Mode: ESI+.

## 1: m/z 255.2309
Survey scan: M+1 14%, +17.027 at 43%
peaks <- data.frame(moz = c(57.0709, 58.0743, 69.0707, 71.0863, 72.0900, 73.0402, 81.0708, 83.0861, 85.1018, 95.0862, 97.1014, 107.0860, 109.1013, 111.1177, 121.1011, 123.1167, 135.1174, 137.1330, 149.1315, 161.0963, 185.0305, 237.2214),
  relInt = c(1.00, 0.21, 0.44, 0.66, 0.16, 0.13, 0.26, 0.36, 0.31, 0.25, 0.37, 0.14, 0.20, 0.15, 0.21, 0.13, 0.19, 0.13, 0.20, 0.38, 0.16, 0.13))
Composition C16H31O2+; not identified further. Eluted at 16.8 min. Collision energy 30.
Fragment ions: m/z 57.0709 C4H9+; m/z 69.0707 C5H9+; m/z 71.0863 C5H11+; m/z 81.0708 C6H9+; m/z 83.0861 C6H11+; m/z 85.1018 C6H13+; m/z 95.0862 C7H11+; m/z 97.1014 C7H13+; m/z 107.0860 C8H11+; m/z 109.1013 C8H13+; m/z 111.1177 C8H15+; m/z 121.1011 C9H13+; m/z 123.1167 C9H15+; m/z 135.1174 C10H15+; m/z 137.1330 C10H17+; m/z 237.2214 C16H29O+

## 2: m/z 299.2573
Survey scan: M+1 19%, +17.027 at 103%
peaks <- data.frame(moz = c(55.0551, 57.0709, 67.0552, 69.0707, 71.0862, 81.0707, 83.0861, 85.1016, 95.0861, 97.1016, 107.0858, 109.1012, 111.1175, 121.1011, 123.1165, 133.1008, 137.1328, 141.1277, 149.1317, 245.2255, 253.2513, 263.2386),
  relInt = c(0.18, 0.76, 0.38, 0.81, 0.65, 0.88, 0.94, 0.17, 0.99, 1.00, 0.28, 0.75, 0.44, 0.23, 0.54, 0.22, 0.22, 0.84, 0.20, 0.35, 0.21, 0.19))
Composition C18H35O3+; not identified further. Likely class: Fatty Acyls. Eluted at 17.0 min. Collision energy 30.
Fragment ions: m/z 55.0551 C4H7+; m/z 57.0709 C4H9+; m/z 67.0552 C5H7+; m/z 69.0707 C5H9+; m/z 71.0862 C5H11+; m/z 81.0707 C6H9+; m/z 83.0861 C6H11+; m/z 85.1016 C6H13+; m/z 95.0861 C7H11+; m/z 97.1016 C7H13+; m/z 107.0858 C8H11+; m/z 109.1012 C8H13+; m/z 111.1175 C8H15+; m/z 121.1011 C9H13+; m/z 123.1165 C9H15+; m/z 133.1008 C10H13+; m/z 137.1328 C10H17+; m/z 141.1277 C9H17O+; m/z 263.2386 C18H31O+

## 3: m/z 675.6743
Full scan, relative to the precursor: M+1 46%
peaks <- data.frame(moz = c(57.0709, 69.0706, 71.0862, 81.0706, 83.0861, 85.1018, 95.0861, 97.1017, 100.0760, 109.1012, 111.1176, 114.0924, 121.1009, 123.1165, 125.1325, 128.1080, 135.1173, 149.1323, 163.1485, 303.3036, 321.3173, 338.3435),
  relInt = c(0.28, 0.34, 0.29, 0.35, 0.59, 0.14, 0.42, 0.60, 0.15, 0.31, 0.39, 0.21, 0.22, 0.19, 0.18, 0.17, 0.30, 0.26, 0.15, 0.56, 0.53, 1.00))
Composition C44H87N2O2+; not identified further. Eluted at 16.7 min. Collision energy 30.
Fragment ions: m/z 57.0709 C4H9+; m/z 69.0706 C5H9+; m/z 71.0862 C5H11+; m/z 81.0706 C6H9+; m/z 83.0861 C6H11+; m/z 85.1018 C6H13+; m/z 95.0861 C7H11+; m/z 97.1017 C7H13+; m/z 100.0760 C5H10NO+; m/z 109.1012 C8H13+; m/z 111.1176 C8H15+; m/z 114.0924 C6H12NO+; m/z 121.1009 C9H13+; m/z 123.1165 C9H15+; m/z 125.1325 C9H17+; m/z 128.1080 C7H14NO+; m/z 135.1173 C10H15+; m/z 149.1323 C11H17+; m/z 163.1485 C12H19+; m/z 321.3173 C22H41O+; m/z 338.3435 C22H44NO+

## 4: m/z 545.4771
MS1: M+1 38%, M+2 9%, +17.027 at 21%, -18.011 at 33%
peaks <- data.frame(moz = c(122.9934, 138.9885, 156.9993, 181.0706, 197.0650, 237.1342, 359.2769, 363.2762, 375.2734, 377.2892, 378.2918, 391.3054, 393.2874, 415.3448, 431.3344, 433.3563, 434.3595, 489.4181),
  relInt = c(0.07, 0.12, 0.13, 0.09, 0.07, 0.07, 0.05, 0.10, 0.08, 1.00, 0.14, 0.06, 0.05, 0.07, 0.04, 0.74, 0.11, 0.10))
Unassigned. Eluted at 17.2 min. Collision energy 30.

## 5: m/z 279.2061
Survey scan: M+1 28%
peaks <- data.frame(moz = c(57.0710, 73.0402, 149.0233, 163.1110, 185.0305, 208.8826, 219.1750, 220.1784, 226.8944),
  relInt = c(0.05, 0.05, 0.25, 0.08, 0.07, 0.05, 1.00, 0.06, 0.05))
Ion C16H27N2O2+, likely [M+H]+ of C16H26N2O2; structure open. Eluted at 17.4 min. Collision energy 30.
Fragment ions: m/z 57.0710 C4H9+; m/z 73.0402 C2H5N2O+; m/z 219.1750 C15H23O+
Structure candidates for C16H26N2O2 [M+H]+, most likely first: 26% (3,5-ditert-butyl-4-hydroxyphenyl)methylurea, CC(C)(C)c1cc(CNC(N)=O)cc(C(C)(C)C)c1O; 12% CN(Cc1cc(C(C)(C)C)c(O)c(C(C)(C)C)c1)N=O (in silico); 62% not listed

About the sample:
Organism or sample type: Homo sapiens
Acquired on: Agilent 6545 QTOF
Sample: genotype: KDM2B knockdown (shKDM2B); extract: 80% methanol; strain: MDA-MB-231; material: breast cancer cells; chromatography: Reversed phase; Agilent InfityLab Poroshell 120 SB-C18 (100 x 2.1mm, 2.7um)
Project: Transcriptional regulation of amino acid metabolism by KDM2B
